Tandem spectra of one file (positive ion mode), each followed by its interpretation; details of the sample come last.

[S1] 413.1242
# s 30-100%
136.0616 [C5H6N5+]
# m 10-30%
97.0294,162.0215 [C5H8NO3S+]
# w 0-10%
130.0494 [C5H8NO3+],132.0131,137.0646,163.0334
Identity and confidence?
Likely formula C15H20N6O6S ([M+H]+, ion C15H21N6O6S+). Likely class: 5'-deoxyribonucleosides. Eluted at 0.8 min.
Structure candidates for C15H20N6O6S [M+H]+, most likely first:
  CC(=O)NC(CSCC1OC(n2cnc3c(N)ncnc32)C(O)C1O)C(=O)O (in silico), p=0.22
  other, p=0.78

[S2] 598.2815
# s 30-100%
126.0553 [C6H8NO2+],138.0553 [C7H8NO2+],144.0651 [C6H10NO3+],168.0658 [C8H10NO3+],186.0756 [C8H12NO4+],187.1447 [C9H19N2O2+],204.0870 [C8H14NO5+],233.1494 [C10H21N2O4+]
# m 10-30%
187.0796,197.0471 [C12H7NO2+•],205.0898,234.1538,274.0930,292.1014 [C11H18NO8+],366.1367
# w 0-10%
84.0430,86.0939,96.0445 [C5H6NO+],97.0272,98.0618,121.0298,127.0608,132.1039,139.0552,142.1222 [C8H16NO+],144.0387,145.0693,150.0612,151.0372,167.0343 [C8H7O4+],187.0550 [C3H11N2O7+],196.0605 [C9H10NO4+],215.0571,215.1384 [C10H19N2O3+],275.0923,523.6836
What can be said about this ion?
Likely formula C24H43N3O14 ([M+H]+, ion C24H44N3O14+). Eluted at 0.9 min.
Structure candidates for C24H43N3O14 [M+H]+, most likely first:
  CCC(C)C(NC(=O)C(N)C(C)OC1OC(CO)C(O)C(OC2OC(CO)C(O)C(O)C2O)C1NC(C)=O)C(=O)O (in silico), p=0.08
  CC(=O)NC1C(OC(C)C(N)C(=O)NC(CC(C)C)C(=O)O)OC(CO)C(O)C1OC1OC(CO)C(O)C(O)C1O (in silico), p=0.04
  other, p=0.88

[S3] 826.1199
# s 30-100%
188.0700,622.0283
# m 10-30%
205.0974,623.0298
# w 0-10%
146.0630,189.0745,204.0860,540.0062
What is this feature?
No confident match or formula. Eluted at 1.4 min.

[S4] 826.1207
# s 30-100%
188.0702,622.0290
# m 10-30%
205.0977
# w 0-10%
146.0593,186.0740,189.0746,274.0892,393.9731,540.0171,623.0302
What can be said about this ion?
No confident match or formula. Eluted at 1.5 min.

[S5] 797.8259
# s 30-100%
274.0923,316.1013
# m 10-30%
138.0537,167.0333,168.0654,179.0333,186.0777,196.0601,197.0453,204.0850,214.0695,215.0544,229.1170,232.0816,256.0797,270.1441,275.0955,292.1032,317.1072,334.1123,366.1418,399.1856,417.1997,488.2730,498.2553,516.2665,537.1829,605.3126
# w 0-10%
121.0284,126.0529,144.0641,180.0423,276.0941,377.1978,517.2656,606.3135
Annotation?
No annotation. Eluted at 1.6 min.

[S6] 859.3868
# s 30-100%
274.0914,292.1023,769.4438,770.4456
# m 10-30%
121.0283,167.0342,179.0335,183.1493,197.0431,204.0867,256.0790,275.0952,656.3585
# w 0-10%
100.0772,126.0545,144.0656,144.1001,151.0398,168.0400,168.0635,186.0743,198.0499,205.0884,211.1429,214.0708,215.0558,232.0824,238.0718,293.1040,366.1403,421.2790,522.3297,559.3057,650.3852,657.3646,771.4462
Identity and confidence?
Unknown. Eluted at 1.8 min.

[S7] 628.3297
# s 30-100%
155.0815 [C7H11N2O2+],186.1237 [C8H16N3O2+],284.1232 [C12H18N3O5+],415.2172 [C18H31N4O7+]
# m 10-30%
187.0716,243.1329 [C11H19N2O4+],256.1288 [C11H18N3O4+],285.1262,416.2209
# w 0-10%
127.0870 [C6H11N2O+],141.1026 [C7H13N2O+],159.0766 [C6H11N2O3+],169.0958,197.1270,214.1180 [C9H16N3O3+],261.1434 [C11H21N2O5+],302.1331,318.1650 [C13H24N3O6+],369.2100,397.2049
Annotation?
Likely formula C27H45N7O10 ([M+H]+, ion C27H46N7O10+). Eluted at 1.9 min.
Structure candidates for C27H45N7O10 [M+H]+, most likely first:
  CCC(C)C(NC(=O)C(CCC(=O)O)NC(=O)CNC(=O)C1CCCN1C(=O)C(NC(=O)C(N)CC(N)=O)C(C)C)C(=O)O (in silico), p=0.08
  CC(C)CC(NC(=O)C(CCC(=O)O)NC(=O)CNC(=O)C1CCCN1C(=O)C(NC(=O)C(N)CC(N)=O)C(C)C)C(=O)O (in silico), p=0.03
  other, p=0.89

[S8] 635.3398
# s 30-100%
217.1181 [C9H17N2O4+],314.1705 [C14H24N3O5+]
# m 10-30%
296.1600 [C14H22N3O4+],315.1729
# w 0-10%
181.0963 [C9H13N2O2+],183.1486 [C10H19N2O+],195.1118 [C10H15N2O2+],199.1079 [C9H15N2O3+],211.1439 [C11H19N2O2+],218.1204,294.1826,391.2325,419.2282
Identity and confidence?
Likely formula C30H46N6O9 ([M+H]+, ion C30H47N6O9+). Eluted at 1.9 min.
Structure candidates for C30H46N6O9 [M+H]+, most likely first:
  CC(C)CC(NC(=O)C1CCCN1C(=O)C1CCC(=O)N1)C(=O)N1CCCC1C(=O)N1CCCC1C(=O)NC(C(=O)O)C(C)O (in silico), p=0.13
  CCC(C)C(NC(=O)C1CCCN1C(=O)C1CCC(=O)N1)C(=O)N1CCCC1C(=O)N1CCCC1C(=O)NC(C(=O)O)C(C)O (in silico), p=0.03
  other, p=0.84

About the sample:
Species: Mus musculus
Mass spectrometer: impact
Study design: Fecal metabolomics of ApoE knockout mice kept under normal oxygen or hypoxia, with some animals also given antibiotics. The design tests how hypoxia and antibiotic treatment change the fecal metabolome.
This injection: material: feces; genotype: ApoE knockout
Study: ApoE-Knockout Mice Hypoxia Antibiotics
Keywords: Fecal, Mouse, Hypoxia
